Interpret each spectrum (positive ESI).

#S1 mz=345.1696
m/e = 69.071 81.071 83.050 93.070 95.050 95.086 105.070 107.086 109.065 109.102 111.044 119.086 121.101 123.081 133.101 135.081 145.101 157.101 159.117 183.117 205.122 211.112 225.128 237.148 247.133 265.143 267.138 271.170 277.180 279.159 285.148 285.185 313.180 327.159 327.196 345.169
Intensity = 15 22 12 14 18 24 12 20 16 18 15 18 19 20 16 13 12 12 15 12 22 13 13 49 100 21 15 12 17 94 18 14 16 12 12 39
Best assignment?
The ion is C20H25O5+. Estimated probability 1.00. Retention 10.2 min.
Fragment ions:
- 345.169: precursor
- 279.159: C16H23O4+ (C4H2O lost)
- 271.170: C18H23O2+ (C2H2O3 lost)
- 267.138: C18H19O2+ (C2H6O3 lost)
- 265.143: C15H21O4+ (C5H4O lost)
- 247.133: C15H19O3+ (C5H6O2 lost)
- 225.128: C16H17O+
- 211.112: C15H15O+
- 205.122: C13H17O2+
- 183.117: C14H15+
- 159.117: C12H15+
- 157.101: C12H13+
- 145.101: C11H13+
- 135.081: C9H11O+
- 119.086: C9H11+
- 111.044: C6H7O2+
- 109.102: C8H13+
- 109.065: C7H9O+
- 107.086: C8H11+
- 105.070: C8H9+
- 95.086: C7H11+
- 95.050: C6H7O+
- 93.070: C7H9+
- 83.050: C5H7O+
- 81.071: C6H9+
- 69.071: C5H9+

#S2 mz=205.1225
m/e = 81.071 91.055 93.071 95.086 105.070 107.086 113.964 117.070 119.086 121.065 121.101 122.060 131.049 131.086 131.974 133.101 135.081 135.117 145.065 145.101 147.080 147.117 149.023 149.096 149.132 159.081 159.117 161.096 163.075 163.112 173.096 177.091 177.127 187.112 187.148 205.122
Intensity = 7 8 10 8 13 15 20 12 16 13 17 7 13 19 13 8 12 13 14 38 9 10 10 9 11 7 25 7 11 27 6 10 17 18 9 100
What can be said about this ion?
The ion is C13H17O2+. Estimated probability 1.00. Retention 10.2 min.
Fragment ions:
- 205.122: precursor
- 187.112: C13H15O+ (H2O lost)
- 177.127: C12H17O+ (CO lost)
- 177.091: C11H13O2+ (C2H4 lost)
- 173.096: C12H13O+ (CH4O lost)
- 163.112: C11H15O+ (C2H2O lost)
- 163.075: C10H11O2+ (C3H6 lost)
- 161.096: C11H13O+ (C2H4O lost)
- 159.117: C12H15+ (CH2O2 lost)
- 159.081: C11H11O+ (C2H6O lost)
- 149.132: C11H17+ (C2O2 lost)
- 149.096: C10H13O+ (C3H4O lost)
- 147.117: C11H15+ (C2H2O2 lost)
- 147.080: C10H11O+ (C3H6O lost)
- 145.101: C11H13+ (C2H4O2 lost)
- 145.065: C10H9O+ (C3H8O lost)
- 135.117: C10H15+ (C3H2O2 lost)
- 135.081: C9H11O+ (C4H6O lost)
- 131.086: C10H11+ (C3H6O2 lost)
- 131.049: C9H7O+ (C4H10O lost)
- 121.065: C8H9O+ (C5H8O lost)
- 119.086: C9H11+ (C4H6O2 lost)
- 117.070: C9H9+ (C4H8O2 lost)
- 107.086: C8H11+ (C5H6O2 lost)
- 105.070: C8H9+
- 95.086: C7H11+
- 93.071: C7H9+
- 91.055: C7H7+
- 81.071: C6H9+

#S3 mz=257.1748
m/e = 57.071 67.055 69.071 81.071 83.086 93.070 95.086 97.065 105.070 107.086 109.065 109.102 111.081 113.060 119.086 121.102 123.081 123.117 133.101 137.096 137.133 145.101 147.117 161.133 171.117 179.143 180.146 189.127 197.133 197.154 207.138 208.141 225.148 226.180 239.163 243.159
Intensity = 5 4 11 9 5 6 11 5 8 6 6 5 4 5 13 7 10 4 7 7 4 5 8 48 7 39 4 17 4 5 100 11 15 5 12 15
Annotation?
Likely formula C14H24O4 ([M+H]+, ion C14H25O4+). Estimated probability 0.97. Retention 10.2 min.
Fragment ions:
- 243.159: C13H23O4+ (CH2 lost)
- 225.148: C13H21O3+ (CH4O lost)
- 207.138: C13H19O2+ (CH6O2 lost)
- 197.154: C12H21O2+ (C2H4O2 lost)
- 189.127: C13H17O+ (CH8O3 lost)
- 179.143: C12H19O+ (C2H6O3 lost)
- 171.117: C13H15+ (CH10O4 lost)
- 161.133: C12H17+ (C2H8O4 lost)
- 147.117: C11H15+
- 145.101: C11H13+
- 137.133: C10H17+
- 137.096: C9H13O+
- 123.117: C9H15+
- 119.086: C9H11+
- 113.060: C6H9O2+
- 109.102: C8H13+
- 109.065: C7H9O+
- 107.086: C8H11+
- 105.070: C8H9+
- 97.065: C6H9O+
- 95.086: C7H11+
- 93.070: C7H9+
- 83.086: C6H11+
- 81.071: C6H9+
- 69.071: C5H9+
- 67.055: C5H7+
- 57.071: C4H9+

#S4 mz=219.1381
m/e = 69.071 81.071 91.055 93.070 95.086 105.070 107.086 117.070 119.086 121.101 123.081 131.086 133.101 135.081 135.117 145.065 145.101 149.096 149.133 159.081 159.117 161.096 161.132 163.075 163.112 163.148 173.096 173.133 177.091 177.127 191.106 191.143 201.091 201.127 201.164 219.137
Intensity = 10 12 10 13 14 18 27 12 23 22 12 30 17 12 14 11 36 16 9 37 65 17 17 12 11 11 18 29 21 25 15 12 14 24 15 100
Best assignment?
The ion is C14H19O2+. Estimated probability 1.00. Retention 10.2 min.
Fragment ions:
- 219.137: precursor
- 201.127: C14H17O+ (H2O lost)
- 191.143: C13H19O+ (CO lost)
- 191.106: C12H15O2+ (C2H4 lost)
- 177.127: C12H17O+ (C2H2O lost)
- 177.091: C11H13O2+ (C3H6 lost)
- 173.133: C13H17+ (CH2O2 lost)
- 173.096: C12H13O+ (C2H6O lost)
- 163.148: C12H19+ (C2O2 lost)
- 163.112: C11H15O+ (C3H4O lost)
- 163.075: C10H11O2+ (C4H8 lost)
- 161.132: C12H17+ (C2H2O2 lost)
- 161.096: C11H13O+ (C3H6O lost)
- 159.117: C12H15+ (C2H4O2 lost)
- 159.081: C11H11O+ (C3H8O lost)
- 149.133: C11H17+ (C3H2O2 lost)
- 149.096: C10H13O+ (C4H6O lost)
- 145.101: C11H13+ (C3H6O2 lost)
- 145.065: C10H9O+ (C4H10O lost)
- 135.117: C10H15+ (C4H4O2 lost)
- 135.081: C9H11O+ (C5H8O lost)
- 131.086: C10H11+ (C4H8O2 lost)
- 119.086: C9H11+
- 117.070: C9H9+
- 107.086: C8H11+
- 105.070: C8H9+
- 95.086: C7H11+
- 93.070: C7H9+
- 91.055: C7H7+
- 81.071: C6H9+
- 69.071: C5H9+

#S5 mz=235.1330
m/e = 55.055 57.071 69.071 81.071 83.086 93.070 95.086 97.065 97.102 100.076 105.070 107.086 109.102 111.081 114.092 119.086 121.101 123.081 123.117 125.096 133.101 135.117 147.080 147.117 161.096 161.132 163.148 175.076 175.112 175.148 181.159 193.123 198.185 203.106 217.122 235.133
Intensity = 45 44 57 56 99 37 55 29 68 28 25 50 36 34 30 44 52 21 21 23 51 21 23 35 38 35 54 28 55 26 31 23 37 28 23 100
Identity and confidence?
Likely formula C14H18O3 ([M+H]+, ion C14H19O3+). Estimated probability 0.95. Retention 10.2 min.
Fragment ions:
- 235.133: precursor
- 217.122: C14H17O2+ (H2O lost)
- 203.106: C13H15O2+ (CH4O lost)
- 193.123: C12H17O2+ (C2H2O lost)
- 175.112: C12H15O+ (C2H4O2 lost)
- 175.076: C11H11O2+ (C3H8O lost)
- 163.148: C12H19+ (C2O3 lost)
- 161.132: C12H17+ (C2H2O3 lost)
- 161.096: C11H13O+ (C3H6O2 lost)
- 147.117: C11H15+ (C3H4O3 lost)
- 147.080: C10H11O+ (C4H8O2 lost)
- 135.117: C10H15+
- 125.096: C8H13O+
- 123.117: C9H15+
- 119.086: C9H11+
- 111.081: C7H11O+
- 109.102: C8H13+
- 107.086: C8H11+
- 105.070: C8H9+
- 97.102: C7H13+
- 97.065: C6H9O+
- 95.086: C7H11+
- 93.070: C7H9+
- 83.086: C6H11+
- 81.071: C6H9+
- 69.071: C5H9+
- 57.071: C4H9+
- 55.055: C4H7+

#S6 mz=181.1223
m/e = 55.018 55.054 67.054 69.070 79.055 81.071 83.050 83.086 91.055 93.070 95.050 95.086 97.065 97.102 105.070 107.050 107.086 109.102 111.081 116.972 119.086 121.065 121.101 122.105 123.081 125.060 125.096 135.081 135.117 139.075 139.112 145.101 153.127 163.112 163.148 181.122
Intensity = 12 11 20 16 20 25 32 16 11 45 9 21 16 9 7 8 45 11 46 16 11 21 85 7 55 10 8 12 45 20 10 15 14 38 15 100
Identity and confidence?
The ion is C11H17O2+. Estimated probability 1.00. Retention 10.2 min.
Fragment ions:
- 181.122: precursor
- 163.112: C11H15O+ (H2O lost)
- 153.127: C10H17O+ (CO lost)
- 145.101: C11H13+ (2 H2O lost)
- 139.112: C9H15O+ (C2H2O lost)
- 139.075: C8H11O2+ (C3H6 lost)
- 135.117: C10H15+ (CH2O2 lost)
- 135.081: C9H11O+ (C2H6O lost)
- 125.096: C8H13O+ (C3H4O lost)
- 125.060: C7H9O2+ (C4H8 lost)
- 121.065: C8H9O+ (C3H8O lost)
- 119.086: C9H11+ (C2H6O2 lost)
- 111.081: C7H11O+ (C4H6O lost)
- 109.102: C8H13+ (C3H4O2 lost)
- 107.086: C8H11+ (C3H6O2 lost)
- 107.050: C7H7O+ (C4H10O lost)
- 105.070: C8H9+ (C3H8O2 lost)
- 97.102: C7H13+ (C4H4O2 lost)
- 97.065: C6H9O+ (C5H8O lost)
- 95.086: C7H11+ (C4H6O2 lost)
- 95.050: C6H7O+ (C5H10O lost)
- 93.070: C7H9+ (C4H8O2 lost)
- 91.055: C7H7+ (C4H10O2 lost)
- 83.086: C6H11+ (C5H6O2 lost)
- 83.050: C5H7O+ (C6H10O lost)
- 81.071: C6H9+
- 79.055: C6H7+
- 69.070: C5H9+
- 67.054: C5H7+
- 55.054: C4H7+
- 55.018: C3H3O+

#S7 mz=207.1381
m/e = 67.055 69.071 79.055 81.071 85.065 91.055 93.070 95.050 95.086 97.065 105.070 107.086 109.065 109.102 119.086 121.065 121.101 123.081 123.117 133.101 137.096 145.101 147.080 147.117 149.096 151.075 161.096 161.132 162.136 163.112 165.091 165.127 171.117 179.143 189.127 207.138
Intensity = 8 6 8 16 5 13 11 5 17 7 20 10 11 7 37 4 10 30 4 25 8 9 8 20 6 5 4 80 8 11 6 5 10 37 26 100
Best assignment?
The ion is C13H19O2+. Estimated probability 1.00. Retention 10.2 min.
Fragment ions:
- 207.138: precursor
- 189.127: C13H17O+ (H2O lost)
- 179.143: C12H19O+ (CO lost)
- 171.117: C13H15+ (2 H2O lost)
- 165.127: C11H17O+ (C2H2O lost)
- 165.091: C10H13O2+ (C3H6 lost)
- 163.112: C11H15O+ (C2H4O lost)
- 161.132: C12H17+ (CH2O2 lost)
- 161.096: C11H13O+ (C2H6O lost)
- 151.075: C9H11O2+ (C4H8 lost)
- 149.096: C10H13O+ (C3H6O lost)
- 147.117: C11H15+ (C2H4O2 lost)
- 147.080: C10H11O+ (C3H8O lost)
- 145.101: C11H13+ (C2H6O2 lost)
- 137.096: C9H13O+ (C4H6O lost)
- 123.117: C9H15+ (C4H4O2 lost)
- 121.065: C8H9O+ (C5H10O lost)
- 119.086: C9H11+ (C4H8O2 lost)
- 109.102: C8H13+ (C5H6O2 lost)
- 109.065: C7H9O+ (C6H10O lost)
- 107.086: C8H11+
- 105.070: C8H9+
- 97.065: C6H9O+
- 95.086: C7H11+
- 95.050: C6H7O+
- 93.070: C7H9+
- 91.055: C7H7+
- 85.065: C5H9O+
- 81.071: C6H9+
- 79.055: C6H7+
- 69.071: C5H9+
- 67.055: C5H7+

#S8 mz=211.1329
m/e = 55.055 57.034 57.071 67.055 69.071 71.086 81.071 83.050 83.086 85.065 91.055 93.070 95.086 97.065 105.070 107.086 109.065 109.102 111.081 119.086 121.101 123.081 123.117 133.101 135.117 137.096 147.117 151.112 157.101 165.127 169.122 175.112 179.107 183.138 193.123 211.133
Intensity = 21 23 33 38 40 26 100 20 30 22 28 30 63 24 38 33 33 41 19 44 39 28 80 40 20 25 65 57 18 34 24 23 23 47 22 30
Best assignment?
The ion is C12H19O3+. Estimated probability 1.00. Retention 10.2 min.
Fragment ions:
- 211.133: precursor
- 193.123: C12H17O2+ (H2O lost)
- 183.138: C11H19O2+ (CO lost)
- 179.107: C11H15O2+ (CH4O lost)
- 175.112: C12H15O+ (2 H2O lost)
- 169.122: C10H17O2+ (C2H2O lost)
- 165.127: C11H17O+ (CH2O2 lost)
- 157.101: C12H13+ (3 H2O lost)
- 151.112: C10H15O+ (C2H4O2 lost)
- 147.117: C11H15+ (CH2O2 + H2O lost)
- 137.096: C9H13O+ (C3H6O2 lost)
- 135.117: C10H15+ (C2H4O3 lost)
- 123.117: C9H15+ (C3H4O3 lost)
- 119.086: C9H11+ (C3H8O3 lost)
- 111.081: C7H11O+
- 109.102: C8H13+
- 109.065: C7H9O+
- 107.086: C8H11+
- 105.070: C8H9+
- 97.065: C6H9O+
- 95.086: C7H11+
- 93.070: C7H9+
- 91.055: C7H7+
- 85.065: C5H9O+
- 83.086: C6H11+
- 83.050: C5H7O+
- 81.071: C6H9+
- 71.086: C5H11+
- 69.071: C5H9+
- 67.055: C5H7+
- 57.071: C4H9+
- 57.034: C3H5O+
- 55.055: C4H7+

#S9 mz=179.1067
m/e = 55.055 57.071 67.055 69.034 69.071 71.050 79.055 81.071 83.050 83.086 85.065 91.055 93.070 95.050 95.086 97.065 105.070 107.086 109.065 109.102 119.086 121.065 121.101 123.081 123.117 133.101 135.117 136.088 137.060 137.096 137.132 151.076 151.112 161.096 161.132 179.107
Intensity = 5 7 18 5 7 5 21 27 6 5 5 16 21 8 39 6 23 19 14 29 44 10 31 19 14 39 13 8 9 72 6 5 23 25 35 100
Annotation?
The ion is C11H15O2+. Estimated probability 1.00. Retention 10.3 min.
Fragment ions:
- 179.107: precursor
- 161.096: C11H13O+ (H2O lost)
- 151.112: C10H15O+ (CO lost)
- 151.076: C9H11O2+ (C2H4 lost)
- 137.096: C9H13O+ (C2H2O lost)
- 137.060: C8H9O2+ (C3H6 lost)
- 136.088: C9H12O+•
- 135.117: C10H15+ (CO2 lost)
- 123.117: C9H15+ (C2O2 lost)
- 121.065: C8H9O+ (C3H6O lost)
- 119.086: C9H11+ (C2H4O2 lost)
- 109.102: C8H13+ (C3H2O2 lost)
- 109.065: C7H9O+ (C4H6O lost)
- 107.086: C8H11+ (C3H4O2 lost)
- 105.070: C8H9+ (C3H6O2 lost)
- 97.065: C6H9O+ (C5H6O lost)
- 95.086: C7H11+ (C4H4O2 lost)
- 95.050: C6H7O+ (C5H8O lost)
- 93.070: C7H9+ (C4H6O2 lost)
- 91.055: C7H7+ (C4H8O2 lost)
- 85.065: C5H9O+ (C6H6O lost)
- 83.086: C6H11+ (C5H4O2 lost)
- 83.050: C5H7O+ (C6H8O lost)
- 81.071: C6H9+ (C5H6O2 lost)
- 79.055: C6H7+
- 71.050: C4H7O+
- 69.071: C5H9+
- 69.034: C4H5O+
- 67.055: C5H7+
- 57.071: C4H9+
- 55.055: C4H7+

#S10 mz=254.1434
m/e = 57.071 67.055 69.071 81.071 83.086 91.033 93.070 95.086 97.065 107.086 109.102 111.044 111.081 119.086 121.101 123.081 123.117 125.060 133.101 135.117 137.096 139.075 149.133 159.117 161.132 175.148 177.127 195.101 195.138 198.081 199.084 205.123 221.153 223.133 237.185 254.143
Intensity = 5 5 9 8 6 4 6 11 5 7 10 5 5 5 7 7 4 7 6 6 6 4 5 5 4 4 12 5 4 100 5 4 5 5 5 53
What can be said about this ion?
C11H19N5S, seen as [M+H]+; assigned to Irgarol, CSc1nc(NC2CC2)nc(NC(C)(C)C)n1. Likely class: Triazines. Estimated probability 1.00. Retention 10.3 min.
Structure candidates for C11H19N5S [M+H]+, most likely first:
- Irgarol, CSc1nc(NC2CC2)nc(NC(C)(C)C)n1, p=1.00
- not listed, p=0.00
Fragment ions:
- 254.143: precursor
- 198.081: C7H12N5S+ (C4H8 lost)
- 177.127: C10H15N3+•
- 109.102: C8H13+
- 107.086: C8H11+
- 95.086: C7H11+
- 93.070: C7H9+
- 83.086: C6H11+
- 81.071: C6H9+
- 69.071: C5H9+
- 67.055: C5H7+
- 57.071: C4H9+

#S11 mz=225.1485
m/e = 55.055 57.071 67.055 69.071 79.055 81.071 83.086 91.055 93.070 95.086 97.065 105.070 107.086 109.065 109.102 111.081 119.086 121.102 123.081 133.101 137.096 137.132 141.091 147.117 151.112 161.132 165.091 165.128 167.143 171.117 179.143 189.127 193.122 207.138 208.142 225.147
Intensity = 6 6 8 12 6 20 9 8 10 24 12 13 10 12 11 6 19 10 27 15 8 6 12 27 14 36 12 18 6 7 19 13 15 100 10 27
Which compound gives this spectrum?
Likely formula C13H20O3 ([M+H]+, ion C13H21O3+). Estimated probability 0.74. Retention 10.3 min.
Fragment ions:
- 225.147: precursor
- 207.138: C13H19O2+ (H2O lost)
- 193.122: C12H17O2+ (CH4O lost)
- 189.127: C13H17O+ (2 H2O lost)
- 179.143: C12H19O+ (CH2O2 lost)
- 171.117: C13H15+ (3 H2O lost)
- 167.143: C11H19O+ (C2H2O2 lost)
- 165.128: C11H17O+ (C2H4O2 lost)
- 165.091: C10H13O2+ (C3H8O lost)
- 161.132: C12H17+ (CH2O2 + H2O lost)
- 151.112: C10H15O+ (C3H6O2 lost)
- 147.117: C11H15+ (C2H6O3 lost)
- 141.091: C8H13O2+ (C5H8O lost)
- 137.132: C10H17+ (C3H4O3 lost)
- 137.096: C9H13O+ (C4H8O2 lost)
- 119.086: C9H11+
- 111.081: C7H11O+
- 109.102: C8H13+
- 109.065: C7H9O+
- 107.086: C8H11+
- 105.070: C8H9+
- 97.065: C6H9O+
- 95.086: C7H11+
- 93.070: C7H9+
- 91.055: C7H7+
- 83.086: C6H11+
- 81.071: C6H9+
- 79.055: C6H7+
- 69.071: C5H9+
- 67.055: C5H7+
- 57.071: C4H9+
- 55.055: C4H7+

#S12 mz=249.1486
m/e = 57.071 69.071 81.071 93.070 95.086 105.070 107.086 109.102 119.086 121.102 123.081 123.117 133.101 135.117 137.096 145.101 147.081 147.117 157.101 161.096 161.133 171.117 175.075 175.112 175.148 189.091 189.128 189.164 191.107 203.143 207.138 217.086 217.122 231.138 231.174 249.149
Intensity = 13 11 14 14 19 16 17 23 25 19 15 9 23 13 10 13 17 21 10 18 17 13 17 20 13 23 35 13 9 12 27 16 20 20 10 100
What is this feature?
The ion is C15H21O3+. Estimated probability 1.00. Retention 10.3 min.
Fragment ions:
- 249.149: precursor
- 231.138: C15H19O2+ (H2O lost)
- 217.122: C14H17O2+ (CH4O lost)
- 207.138: C13H19O2+ (C2H2O lost)
- 203.143: C14H19O+ (CH2O2 lost)
- 191.107: C12H15O2+ (C3H6O lost)
- 189.128: C13H17O+ (C2H4O2 lost)
- 189.091: C12H13O2+ (C3H8O lost)
- 175.148: C13H19+ (C2H2O3 lost)
- 175.112: C12H15O+ (C3H6O2 lost)
- 175.075: C11H11O2+ (C4H10O lost)
- 171.117: C13H15+ (C2H6O3 lost)
- 161.133: C12H17+ (C3H4O3 lost)
- 161.096: C11H13O+ (C4H8O2 lost)
- 157.101: C12H13+ (C3H8O3 lost)
- 147.117: C11H15+
- 147.081: C10H11O+
- 145.101: C11H13+
- 137.096: C9H13O+
- 135.117: C10H15+
- 123.117: C9H15+
- 119.086: C9H11+
- 109.102: C8H13+
- 107.086: C8H11+
- 105.070: C8H9+
- 95.086: C7H11+
- 93.070: C7H9+
- 81.071: C6H9+
- 69.071: C5H9+
- 57.071: C4H9+

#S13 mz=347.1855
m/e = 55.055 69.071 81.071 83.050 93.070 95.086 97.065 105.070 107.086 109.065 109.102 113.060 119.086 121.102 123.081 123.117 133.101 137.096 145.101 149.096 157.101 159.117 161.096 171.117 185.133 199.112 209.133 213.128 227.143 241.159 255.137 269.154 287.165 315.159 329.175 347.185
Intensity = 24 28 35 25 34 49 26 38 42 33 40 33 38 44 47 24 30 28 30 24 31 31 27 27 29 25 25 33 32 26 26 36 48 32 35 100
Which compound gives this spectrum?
The ion is C20H27O5+. Estimated probability 1.00. Retention 10.3 min.
Fragment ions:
- 347.185: precursor
- 329.175: C20H25O4+ (H2O lost)
- 315.159: C19H23O4+ (CH4O lost)
- 287.165: C18H23O3+ (C2H4O2 lost)
- 269.154: C18H21O2+ (C2H6O3 lost)
- 241.159: C17H21O+
- 227.143: C16H19O+
- 213.128: C15H17O+
- 209.133: C16H17+
- 199.112: C14H15O+
- 185.133: C14H17+
- 171.117: C13H15+
- 161.096: C11H13O+
- 159.117: C12H15+
- 157.101: C12H13+
- 149.096: C10H13O+
- 145.101: C11H13+
- 137.096: C9H13O+
- 123.117: C9H15+
- 119.086: C9H11+
- 113.060: C6H9O2+
- 109.102: C8H13+
- 109.065: C7H9O+
- 107.086: C8H11+
- 105.070: C8H9+
- 97.065: C6H9O+
- 95.086: C7H11+
- 93.070: C7H9+
- 83.050: C5H7O+
- 81.071: C6H9+
- 69.071: C5H9+
- 55.055: C4H7+

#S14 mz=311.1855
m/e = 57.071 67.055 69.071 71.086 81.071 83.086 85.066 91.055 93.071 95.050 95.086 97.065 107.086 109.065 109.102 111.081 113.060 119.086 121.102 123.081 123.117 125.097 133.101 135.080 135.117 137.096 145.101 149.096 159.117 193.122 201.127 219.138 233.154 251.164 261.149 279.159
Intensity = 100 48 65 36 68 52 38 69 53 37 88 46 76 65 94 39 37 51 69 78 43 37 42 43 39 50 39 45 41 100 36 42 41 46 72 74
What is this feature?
The ion is C17H27O5+. Estimated probability 0.99. Retention 10.3 min.
Fragment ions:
- 279.159: C16H23O4+ (CH4O lost)
- 261.149: C16H21O3+ (CH6O2 lost)
- 251.164: C15H23O3+ (C2H4O2 lost)
- 233.154: C15H21O2+ (C2H6O3 lost)
- 219.138: C14H19O2+ (C3H8O3 lost)
- 201.127: C14H17O+
- 193.122: C12H17O2+
- 159.117: C12H15+
- 149.096: C10H13O+
- 145.101: C11H13+
- 137.096: C9H13O+
- 135.117: C10H15+
- 135.080: C9H11O+
- 125.097: C8H13O+
- 123.117: C9H15+
- 119.086: C9H11+
- 113.060: C6H9O2+
- 111.081: C7H11O+
- 109.102: C8H13+
- 109.065: C7H9O+
- 107.086: C8H11+
- 97.065: C6H9O+
- 95.086: C7H11+
- 95.050: C6H7O+
- 93.071: C7H9+
- 91.055: C7H7+
- 85.066: C5H9O+
- 83.086: C6H11+
- 81.071: C6H9+
- 71.086: C5H11+
- 69.071: C5H9+
- 67.055: C5H7+
- 57.071: C4H9+

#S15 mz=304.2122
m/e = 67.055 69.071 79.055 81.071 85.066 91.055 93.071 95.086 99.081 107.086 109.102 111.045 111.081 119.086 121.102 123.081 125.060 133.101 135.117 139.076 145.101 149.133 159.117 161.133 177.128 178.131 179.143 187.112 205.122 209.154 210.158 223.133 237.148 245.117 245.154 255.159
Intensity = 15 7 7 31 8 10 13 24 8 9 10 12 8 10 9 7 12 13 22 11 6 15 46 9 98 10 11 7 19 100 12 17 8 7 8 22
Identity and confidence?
Likely formula C15H26O5 ([M+NH4]+, ion C15H30NO5+). Estimated probability 0.97. Retention 10.3 min.
Fragment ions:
- 237.148: C14H21O3+ (CH9NO2 lost)
- 209.154: C13H21O2+ (C2H9NO3 lost)
- 205.122: C13H17O2+ (C2H13NO3 lost)
- 187.112: C13H15O+
- 179.143: C12H19O+
- 177.128: C12H17O+
- 161.133: C12H17+
- 159.117: C12H15+
- 149.133: C11H17+
- 145.101: C11H13+
- 139.076: C8H11O2+
- 135.117: C10H15+
- 125.060: C7H9O2+
- 119.086: C9H11+
- 111.081: C7H11O+
- 111.045: C6H7O2+
- 109.102: C8H13+
- 107.086: C8H11+
- 99.081: C6H11O+
- 95.086: C7H11+
- 93.071: C7H9+
- 91.055: C7H7+
- 85.066: C5H9O+
- 81.071: C6H9+
- 79.055: C6H7+
- 69.071: C5H9+
- 67.055: C5H7+

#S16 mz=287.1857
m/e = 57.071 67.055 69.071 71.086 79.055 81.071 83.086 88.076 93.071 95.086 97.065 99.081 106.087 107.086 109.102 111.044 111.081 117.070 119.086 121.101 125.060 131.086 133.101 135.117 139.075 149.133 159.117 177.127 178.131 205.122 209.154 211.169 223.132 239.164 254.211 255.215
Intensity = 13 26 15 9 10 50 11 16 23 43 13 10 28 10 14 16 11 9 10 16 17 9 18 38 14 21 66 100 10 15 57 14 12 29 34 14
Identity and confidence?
Likely formula C15H26O5 ([M+H]+, ion C15H27O5+). Estimated probability 0.97. Retention 10.3 min.
Fragment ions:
- 239.164: C14H23O3+ (CH4O2 lost)
- 211.169: C13H23O2+ (C2H4O3 lost)
- 209.154: C13H21O2+ (C2H6O3 lost)
- 205.122: C13H17O2+ (C2H10O3 lost)
- 177.127: C12H17O+
- 159.117: C12H15+
- 149.133: C11H17+
- 139.075: C8H11O2+
- 135.117: C10H15+
- 131.086: C10H11+
- 125.060: C7H9O2+
- 119.086: C9H11+
- 117.070: C9H9+
- 111.081: C7H11O+
- 111.044: C6H7O2+
- 109.102: C8H13+
- 107.086: C8H11+
- 99.081: C6H11O+
- 97.065: C6H9O+
- 95.086: C7H11+
- 93.071: C7H9+
- 83.086: C6H11+
- 81.071: C6H9+
- 79.055: C6H7+
- 71.086: C5H11+
- 69.071: C5H9+
- 67.055: C5H7+
- 57.071: C4H9+

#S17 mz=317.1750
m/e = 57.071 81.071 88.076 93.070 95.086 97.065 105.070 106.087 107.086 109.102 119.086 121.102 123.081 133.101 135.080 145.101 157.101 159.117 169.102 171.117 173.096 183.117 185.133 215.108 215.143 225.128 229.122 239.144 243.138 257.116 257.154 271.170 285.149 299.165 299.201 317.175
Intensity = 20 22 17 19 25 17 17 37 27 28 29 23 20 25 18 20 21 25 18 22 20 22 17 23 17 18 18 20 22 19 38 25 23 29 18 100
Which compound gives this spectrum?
The ion is C19H25O4+. Estimated probability 1.00. Retention 10.3 min.
Fragment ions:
- 317.175: precursor
- 299.165: C19H23O3+ (H2O lost)
- 285.149: C18H21O3+ (CH4O lost)
- 271.170: C18H23O2+ (CH2O2 lost)
- 257.154: C17H21O2+ (C2H4O2 lost)
- 243.138: C16H19O2+ (C3H6O2 lost)
- 239.144: C17H19O+ (C2H6O3 lost)
- 229.122: C15H17O2+ (C4H8O2 lost)
- 225.128: C16H17O+ (C3H8O3 lost)
- 215.108: C14H15O2+
- 185.133: C14H17+
- 183.117: C14H15+
- 173.096: C12H13O+
- 171.117: C13H15+
- 169.102: C13H13+
- 159.117: C12H15+
- 157.101: C12H13+
- 145.101: C11H13+
- 135.080: C9H11O+
- 119.086: C9H11+
- 109.102: C8H13+
- 107.086: C8H11+
- 105.070: C8H9+
- 97.065: C6H9O+
- 95.086: C7H11+
- 93.070: C7H9+
- 81.071: C6H9+
- 57.071: C4H9+

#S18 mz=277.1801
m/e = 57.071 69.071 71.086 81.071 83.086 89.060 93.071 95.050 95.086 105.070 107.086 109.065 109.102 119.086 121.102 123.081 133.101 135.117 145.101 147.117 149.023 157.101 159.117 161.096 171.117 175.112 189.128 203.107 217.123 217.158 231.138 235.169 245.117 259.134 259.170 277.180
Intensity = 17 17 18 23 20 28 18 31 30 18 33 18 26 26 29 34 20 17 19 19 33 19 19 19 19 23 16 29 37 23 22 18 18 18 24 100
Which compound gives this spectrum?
The ion is C17H25O3+. Estimated probability 1.00. Retention 10.3 min.
Fragment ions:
- 277.180: precursor
- 259.170: C17H23O2+ (H2O lost)
- 235.169: C15H23O2+ (C2H2O lost)
- 231.138: C15H19O2+ (C2H6O lost)
- 217.123: C14H17O2+ (C3H8O lost)
- 203.107: C13H15O2+ (C4H10O lost)
- 189.128: C13H17O+ (C4H8O2 lost)
- 175.112: C12H15O+
- 171.117: C13H15+
- 161.096: C11H13O+
- 159.117: C12H15+
- 157.101: C12H13+
- 149.023: C8H5O3+
- 147.117: C11H15+
- 145.101: C11H13+
- 135.117: C10H15+
- 119.086: C9H11+
- 109.102: C8H13+
- 109.065: C7H9O+
- 107.086: C8H11+
- 105.070: C8H9+
- 95.086: C7H11+
- 95.050: C6H7O+
- 93.071: C7H9+
- 83.086: C6H11+
- 81.071: C6H9+
- 71.086: C5H11+
- 69.071: C5H9+
- 57.071: C4H9+

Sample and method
Source given for the study: environmental samples
Preparation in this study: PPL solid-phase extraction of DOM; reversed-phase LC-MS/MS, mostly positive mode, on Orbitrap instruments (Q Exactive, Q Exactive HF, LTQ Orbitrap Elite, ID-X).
Sample metadata: material: marine dissolved organic matter, PPL extract; method: laboratory 12; extract: PPL solid-phase extraction
Dataset: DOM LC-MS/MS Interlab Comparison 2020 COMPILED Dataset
